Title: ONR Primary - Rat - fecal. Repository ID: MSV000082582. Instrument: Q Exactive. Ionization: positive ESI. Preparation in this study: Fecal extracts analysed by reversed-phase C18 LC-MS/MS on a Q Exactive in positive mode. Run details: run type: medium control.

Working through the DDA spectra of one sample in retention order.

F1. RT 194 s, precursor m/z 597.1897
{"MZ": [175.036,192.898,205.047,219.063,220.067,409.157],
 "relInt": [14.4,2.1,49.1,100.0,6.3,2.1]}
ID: Not annotated.

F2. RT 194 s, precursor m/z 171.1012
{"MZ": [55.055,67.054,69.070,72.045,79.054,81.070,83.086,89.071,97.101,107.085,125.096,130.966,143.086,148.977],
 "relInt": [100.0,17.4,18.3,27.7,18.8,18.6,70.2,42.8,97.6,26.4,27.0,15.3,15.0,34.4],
 "annotation": ["C4H7+ (loss of C5H8O3)","C5H7+ (loss of C4H8O3)","C5H9+ (loss of C4H6O3)","","C6H7+ (loss of C3H8O3)","C6H9+ (loss of C3H6O3)","C6H11+ (loss of C3H4O3)","","C7H13+ (loss of C2H2O3)","C8H11+ (loss of CH2O2 + H2O)","C8H13O+ (loss of CH2O2)","","",""]}
ID: The ion is C9H15O3+. Class: Lactones. Estimated probability 1.00.

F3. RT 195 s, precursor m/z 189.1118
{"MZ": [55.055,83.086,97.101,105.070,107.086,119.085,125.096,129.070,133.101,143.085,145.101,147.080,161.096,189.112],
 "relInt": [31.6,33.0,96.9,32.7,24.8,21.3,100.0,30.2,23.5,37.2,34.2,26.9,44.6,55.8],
 "annotation": ["C4H7+ (loss of C5H10O4)","C6H11+ (loss of C3H6O4)","C7H13+ (loss of C2H4O4)","C8H9+ (loss of CH8O4)","C8H11+ (loss of CH6O4)","","C8H13O+ (loss of CH2O2 + H2O)","","","","","","","C9H17O4+ (precursor)"]}
ID: The ion is C9H17O4+. Estimated probability 1.00.

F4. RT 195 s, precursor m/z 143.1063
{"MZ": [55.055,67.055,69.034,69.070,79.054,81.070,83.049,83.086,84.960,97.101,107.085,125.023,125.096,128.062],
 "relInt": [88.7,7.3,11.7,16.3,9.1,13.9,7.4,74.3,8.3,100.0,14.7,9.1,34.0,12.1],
 "annotation": ["C4H7+ (loss of C4H8O2)","C5H7+ (loss of C3H8O2)","C4H5O+ (loss of C4H10O)","C5H9+ (loss of C3H6O2)","C6H7+ (loss of C2H8O2)","C6H9+ (loss of C2H6O2)","C5H7O+ (loss of C3H8O)","C6H11+ (loss of C2H4O2)","","C7H13+ (loss of CH2O2)","C8H11+ (loss of 2 H2O)","","C8H13O+ (loss of H2O)",""]}
ID: Ion C8H15O2+, likely [M+H]+ of C8H14O2; structure open. Estimated probability 0.94.
Ranked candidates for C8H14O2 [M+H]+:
- CCCC1CCCC(=O)O1 (0.26)
- gamma-Octanolactone, CCCCC1CCC(=O)O1 (0.13)
- 6,6-dimethyloxepan-2-one, CC1(C)CCCC(=O)OC1 (0.03)
- other (0.58)

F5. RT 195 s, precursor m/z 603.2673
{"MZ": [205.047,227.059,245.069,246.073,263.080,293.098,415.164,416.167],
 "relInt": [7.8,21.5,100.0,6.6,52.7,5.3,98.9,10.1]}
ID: Not annotated.

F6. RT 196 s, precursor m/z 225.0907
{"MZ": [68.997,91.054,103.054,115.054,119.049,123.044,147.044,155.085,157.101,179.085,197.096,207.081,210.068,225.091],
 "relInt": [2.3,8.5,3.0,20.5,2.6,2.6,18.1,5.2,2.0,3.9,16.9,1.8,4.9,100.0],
 "annotation": ["C3HO2+ (loss of C12H12)","C7H7+ (loss of C8H6O2)","C8H7+ (loss of C7H6O2)","C9H7+ (loss of C6H6O2)","C8H7O+ (loss of C7H6O)","C7H7O2+ (loss of C8H6)","C9H7O2+ (loss of C6H6)","C12H11+ (loss of C3H2O2)","","C14H11+ (loss of CH2O2)","C14H13O+ (loss of CO)","C15H11O+ (loss of H2O)","C14H10O2+•","C15H13O2+ (precursor)"]}
ID: The ion is C15H13O2+. Estimated probability 1.00.

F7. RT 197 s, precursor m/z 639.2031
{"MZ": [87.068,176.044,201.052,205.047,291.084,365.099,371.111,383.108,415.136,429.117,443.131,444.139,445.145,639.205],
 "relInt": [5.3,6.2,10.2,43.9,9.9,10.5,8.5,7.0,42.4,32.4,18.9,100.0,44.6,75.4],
 "annotation": ["","","C10H10NaO3+","C9H10NaO4+","C13H16NaO6+","C19H18NaO6+","C18H20NaO7+","","C20H24NaO8+","C22H21O9+","C21H24NaO9+ (loss of C10H12O4)","C21H25NaO9+•","","C31H36NaO13+ (precursor)"]}
ID: Ion C31H36NaO13+, likely [M+Na]+ of C31H36O13; structure open. Estimated probability 1.00.

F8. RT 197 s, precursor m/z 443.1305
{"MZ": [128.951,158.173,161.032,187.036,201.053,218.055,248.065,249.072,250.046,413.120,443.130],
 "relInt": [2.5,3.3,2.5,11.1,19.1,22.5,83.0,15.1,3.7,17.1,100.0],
 "annotation": ["","","","C9H8NaO3+","C10H10NaO3+","C10H11NaO4+•","C11H13NaO5+•","","","C20H22NaO8+ (loss of CH2O)","C21H24NaO9+ (precursor)"]}
ID: The ion is C21H24NaO9+. Class: Organooxygen compounds. Possibly formed in the source. Estimated probability 0.99.

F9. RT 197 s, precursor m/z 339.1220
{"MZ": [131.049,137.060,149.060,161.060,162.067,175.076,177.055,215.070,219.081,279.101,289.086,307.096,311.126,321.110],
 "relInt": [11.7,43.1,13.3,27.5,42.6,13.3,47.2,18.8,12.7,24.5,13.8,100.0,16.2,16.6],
 "annotation": ["C9H7O+","C8H9O2+","C9H9O2+ (loss of C11H10O3)","C10H9O2+ (loss of C10H10O3)","C10H10O2+•","C11H11O2+ (loss of C9H8O3)","C10H9O3+ (loss of C10H10O2)","C13H11O3+ (loss of C7H8O2)","C16H11O+ (loss of C4H8O4)","C18H15O3+ (loss of C2H4O2)","C19H13O3+ (loss of CH6O2)","C19H15O4+ (loss of CH4O)","",""]}
ID: The ion is C20H19O5+. Estimated probability 1.00.

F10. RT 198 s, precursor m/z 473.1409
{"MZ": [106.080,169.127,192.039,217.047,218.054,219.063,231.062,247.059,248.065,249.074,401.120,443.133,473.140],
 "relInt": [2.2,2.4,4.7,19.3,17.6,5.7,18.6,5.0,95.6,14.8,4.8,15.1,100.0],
 "annotation": ["","","","C10H10NaO4+","C10H11NaO4+•","C10H12NaO4+","C11H12NaO4+","C11H12NaO5+","C11H13NaO5+•","C11H14NaO5+","C19H22NaO8+ (loss of C3H4O2)","","C22H26NaO10+ (precursor)"]}
ID: The ion is C22H26NaO10+. Class: Organooxygen compounds. Estimated probability 0.99.

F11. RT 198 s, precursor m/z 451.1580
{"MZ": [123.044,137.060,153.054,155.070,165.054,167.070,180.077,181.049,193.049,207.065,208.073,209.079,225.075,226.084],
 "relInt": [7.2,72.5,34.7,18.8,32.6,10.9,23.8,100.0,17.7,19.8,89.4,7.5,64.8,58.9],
 "annotation": ["C7H7O2+","C8H9O2+","C8H9O3+","C8H11O3+","C9H9O3+","C9H11O3+","C10H12O3+•","C9H9O4+","C10H9O4+","C11H11O4+","C11H12O4+•","","C11H13O5+","C11H14O5+•"]}
ID: The ion is C22H27O10+. Class: Organooxygen compounds. Estimated probability 0.99.

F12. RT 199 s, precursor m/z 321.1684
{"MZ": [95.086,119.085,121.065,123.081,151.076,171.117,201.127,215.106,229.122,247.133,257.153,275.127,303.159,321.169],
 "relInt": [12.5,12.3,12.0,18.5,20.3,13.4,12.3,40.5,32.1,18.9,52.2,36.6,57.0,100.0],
 "annotation": ["C7H11+","C9H11+","C8H9O+","C8H11O+ (loss of C10H14O4)","C9H11O2+ (loss of C9H14O3)","C13H15+ (loss of C5H10O5)","C14H17O+ (loss of C4H8O4)","C14H15O2+ (loss of C4H10O3)","C15H17O2+ (loss of C3H8O3)","C15H19O3+ (loss of C3H6O2)","C17H21O2+ (loss of CH2O2 + H2O)","C16H19O4+ (loss of C2H6O)","C18H23O4+ (loss of H2O)","C18H25O5+ (precursor)"]}
ID: Tentative composition C18H25O5+. Estimated probability 0.83.
